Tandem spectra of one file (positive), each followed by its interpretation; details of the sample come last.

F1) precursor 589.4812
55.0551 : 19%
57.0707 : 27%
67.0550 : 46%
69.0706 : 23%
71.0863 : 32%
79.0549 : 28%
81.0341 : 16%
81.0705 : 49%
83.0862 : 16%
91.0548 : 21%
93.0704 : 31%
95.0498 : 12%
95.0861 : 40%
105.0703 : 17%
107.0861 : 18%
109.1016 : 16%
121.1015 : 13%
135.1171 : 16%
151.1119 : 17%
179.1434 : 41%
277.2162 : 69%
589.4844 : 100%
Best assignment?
Best ion formula, uncertain: C37H65O5+. Another ion of the same compound would help confirm this. Elutes at 3.9 min.
Annotated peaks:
55.0551 = C4H7+
57.0707 = C4H9+
67.0550 = C5H7+
69.0706 = C5H9+
71.0863 = C5H11+
79.0549 = C6H7+
81.0341 = C5H5O+
81.0705 = C6H9+
83.0862 = C6H11+
91.0548 = C7H7+
93.0704 = C7H9+
95.0498 = C6H7O+
95.0861 = C7H11+
105.0703 = C8H9+
107.0861 = C8H11+
109.1016 = C8H13+
121.1015 = C9H13+
135.1171 = C10H15+
151.1119 = C10H15O+
179.1434 = C12H19O+
277.2162 = C18H29O2+
589.4844 = precursor

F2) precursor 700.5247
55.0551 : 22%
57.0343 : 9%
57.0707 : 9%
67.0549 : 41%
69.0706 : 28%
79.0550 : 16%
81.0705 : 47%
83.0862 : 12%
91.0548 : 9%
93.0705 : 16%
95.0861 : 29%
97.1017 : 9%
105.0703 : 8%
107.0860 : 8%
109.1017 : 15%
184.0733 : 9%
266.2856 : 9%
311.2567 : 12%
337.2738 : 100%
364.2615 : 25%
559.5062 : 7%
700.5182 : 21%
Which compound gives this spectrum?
The ion is C39H75NO7P+. Class: Glycerophospholipids. Elutes at 3.9 min.
Annotated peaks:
55.0551 = C4H7+
57.0343 = C3H5O+
57.0707 = C4H9+
67.0549 = C5H7+
69.0706 = C5H9+
79.0550 = C6H7+
81.0705 = C6H9+
83.0862 = C6H11+
91.0548 = C7H7+
93.0705 = C7H9+
95.0861 = C7H11+
97.1017 = C7H13+
105.0703 = C8H9+
107.0860 = C8H11+
109.1017 = C8H13+
184.0733 = C5H15NO4P+
266.2856 = C18H36N+
337.2738 = C21H37O3+
364.2615 = C18H39NO4P+

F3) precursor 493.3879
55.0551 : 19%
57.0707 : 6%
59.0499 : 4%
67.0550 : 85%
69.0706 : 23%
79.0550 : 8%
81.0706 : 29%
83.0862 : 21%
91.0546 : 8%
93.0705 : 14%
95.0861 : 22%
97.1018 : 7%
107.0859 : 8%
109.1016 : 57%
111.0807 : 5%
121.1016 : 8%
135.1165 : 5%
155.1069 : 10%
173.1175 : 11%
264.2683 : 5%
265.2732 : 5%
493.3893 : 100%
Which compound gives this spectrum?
The ion is C30H53O5+. Elutes at 3.9 min.
Annotated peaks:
55.0551 = C4H7+
57.0707 = C4H9+
59.0499 = C3H7O+
67.0550 = C5H7+
69.0706 = C5H9+
79.0550 = C6H7+
81.0706 = C6H9+
83.0862 = C6H11+
91.0546 = C7H7+
93.0705 = C7H9+
95.0861 = C7H11+
97.1018 = C7H13+
107.0859 = C8H11+
109.1016 = C8H13+
111.0807 = C7H11O+
121.1016 = C9H13+
135.1165 = C10H15+
155.1069 = C9H15O2+
173.1175 = C9H17O3+
493.3893 = precursor

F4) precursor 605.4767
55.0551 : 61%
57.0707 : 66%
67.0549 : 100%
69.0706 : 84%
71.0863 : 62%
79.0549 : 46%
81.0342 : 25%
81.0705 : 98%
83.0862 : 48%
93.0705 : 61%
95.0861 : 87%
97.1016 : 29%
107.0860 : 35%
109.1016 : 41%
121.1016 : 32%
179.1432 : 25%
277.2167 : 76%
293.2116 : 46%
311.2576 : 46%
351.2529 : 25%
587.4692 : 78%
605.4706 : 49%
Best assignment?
The ion is C37H65O6+. Class: Glycerolipids. Elutes at 3.8 min.
Annotated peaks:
55.0551 = C4H7+
57.0707 = C4H9+
67.0549 = C5H7+
69.0706 = C5H9+
71.0863 = C5H11+
79.0549 = C6H7+
81.0342 = C5H5O+
81.0705 = C6H9+
83.0862 = C6H11+
93.0705 = C7H9+
95.0861 = C7H11+
97.1016 = C7H13+
107.0860 = C8H11+
109.1016 = C8H13+
121.1016 = C9H13+
179.1432 = C12H19O+
277.2167 = C18H29O2+
293.2116 = C18H29O3+
587.4692 = C37H63O5+ (H2O lost)

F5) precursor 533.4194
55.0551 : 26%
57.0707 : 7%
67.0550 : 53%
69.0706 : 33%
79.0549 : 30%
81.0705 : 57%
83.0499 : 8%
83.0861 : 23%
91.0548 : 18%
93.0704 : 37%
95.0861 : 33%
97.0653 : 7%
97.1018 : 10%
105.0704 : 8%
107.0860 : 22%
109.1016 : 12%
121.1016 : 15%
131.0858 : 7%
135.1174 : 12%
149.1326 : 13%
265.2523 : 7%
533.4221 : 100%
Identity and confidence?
The ion is C33H57O5+. Class: Glycerolipids. Elutes at 3.9 min.
Annotated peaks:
55.0551 = C4H7+
57.0707 = C4H9+
67.0550 = C5H7+
69.0706 = C5H9+
79.0549 = C6H7+
81.0705 = C6H9+
83.0499 = C5H7O+
83.0861 = C6H11+
91.0548 = C7H7+
93.0704 = C7H9+
95.0861 = C7H11+
97.0653 = C6H9O+
97.1018 = C7H13+
105.0704 = C8H9+
107.0860 = C8H11+
109.1016 = C8H13+
121.1016 = C9H13+
131.0858 = C10H11+
135.1174 = C10H15+
149.1326 = C11H17+
533.4221 = precursor

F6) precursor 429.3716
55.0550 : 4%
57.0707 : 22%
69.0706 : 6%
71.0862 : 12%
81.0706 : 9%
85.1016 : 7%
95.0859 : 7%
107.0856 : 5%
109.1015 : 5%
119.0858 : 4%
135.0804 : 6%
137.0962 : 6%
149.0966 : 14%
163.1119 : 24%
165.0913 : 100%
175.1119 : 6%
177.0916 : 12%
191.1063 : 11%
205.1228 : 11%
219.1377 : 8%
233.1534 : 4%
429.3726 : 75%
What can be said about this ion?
The ion is C29H49O2+. Class: Prenol lipids. Elutes at 3.9 min.
Annotated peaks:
57.0707 = C4H9+
69.0706 = C5H9+
71.0862 = C5H11+
81.0706 = C6H9+
85.1016 = C6H13+
95.0859 = C7H11+
107.0856 = C8H11+
109.1015 = C8H13+
119.0858 = C9H11+
135.0804 = C9H11O+
137.0962 = C9H13O+
149.0966 = C10H13O+
163.1119 = C11H15O+
165.0913 = C10H13O2+
175.1119 = C12H15O+
177.0916 = C11H13O2+
205.1228 = C13H17O2+
429.3726 = precursor

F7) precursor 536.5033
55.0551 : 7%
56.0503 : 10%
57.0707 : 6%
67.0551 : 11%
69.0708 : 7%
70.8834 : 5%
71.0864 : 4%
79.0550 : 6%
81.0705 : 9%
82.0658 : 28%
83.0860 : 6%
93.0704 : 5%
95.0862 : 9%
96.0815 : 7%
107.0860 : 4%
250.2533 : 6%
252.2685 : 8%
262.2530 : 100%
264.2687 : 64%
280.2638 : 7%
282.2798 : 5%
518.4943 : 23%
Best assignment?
Level 3: Cer 34:2;O2 | C34H65NO3 | [M+H]+. Only the total of carbons and double bonds is known. Elutes at 3.9 min.
Annotated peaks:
55.0551 = C4H7+
56.0503 = C3H6N+
57.0707 = C4H9+
67.0551 = C5H7+
69.0708 = C5H9+
79.0550 = C6H7+
81.0705 = C6H9+
82.0658 = C5H8N+
83.0860 = C6H11+
93.0704 = C7H9+
95.0862 = C7H11+
96.0815 = C6H10N+
250.2533 = C17H32N+
252.2685 = C17H34N+
262.2530 = C18H32N+
264.2687 = C18H34N+
280.2638 = C18H34NO+
282.2798 = C18H36NO+
518.4943 = C34H64NO2+ (H2O lost)

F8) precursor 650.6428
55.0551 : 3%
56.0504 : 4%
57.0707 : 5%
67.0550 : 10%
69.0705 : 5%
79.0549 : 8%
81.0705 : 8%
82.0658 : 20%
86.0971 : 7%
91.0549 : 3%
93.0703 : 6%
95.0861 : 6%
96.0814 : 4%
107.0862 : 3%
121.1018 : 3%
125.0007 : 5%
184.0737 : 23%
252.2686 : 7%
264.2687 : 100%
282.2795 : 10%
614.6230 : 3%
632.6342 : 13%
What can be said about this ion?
Level 3: Cer 18:1;O2/24:0 | C42H83NO3 | [M+H]+. Elutes at 3.7 min.
Annotated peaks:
56.0504 = C3H6N+
57.0707 = C4H9+
67.0550 = C5H7+
69.0705 = C5H9+
79.0549 = C6H7+
81.0705 = C6H9+
82.0658 = C5H8N+
93.0703 = C7H9+
95.0861 = C7H11+
252.2686 = C17H34N+
264.2687 = C18H34N+
282.2795 = C18H36NO+
632.6342 = C42H82NO2+ (H2O lost)

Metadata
Organism: Mus musculus
Instrument: Q Exactive Plus
Preparation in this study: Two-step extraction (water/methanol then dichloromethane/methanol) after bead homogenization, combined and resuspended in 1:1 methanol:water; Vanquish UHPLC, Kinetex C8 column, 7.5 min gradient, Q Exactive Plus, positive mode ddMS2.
Treatment: influenza A virus infection
Health: influenza
Extract: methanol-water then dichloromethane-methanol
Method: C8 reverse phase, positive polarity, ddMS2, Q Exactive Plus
Material: lung tissue
Latitude and longitude as deposited: 35.19 N, 97.44 W
Study: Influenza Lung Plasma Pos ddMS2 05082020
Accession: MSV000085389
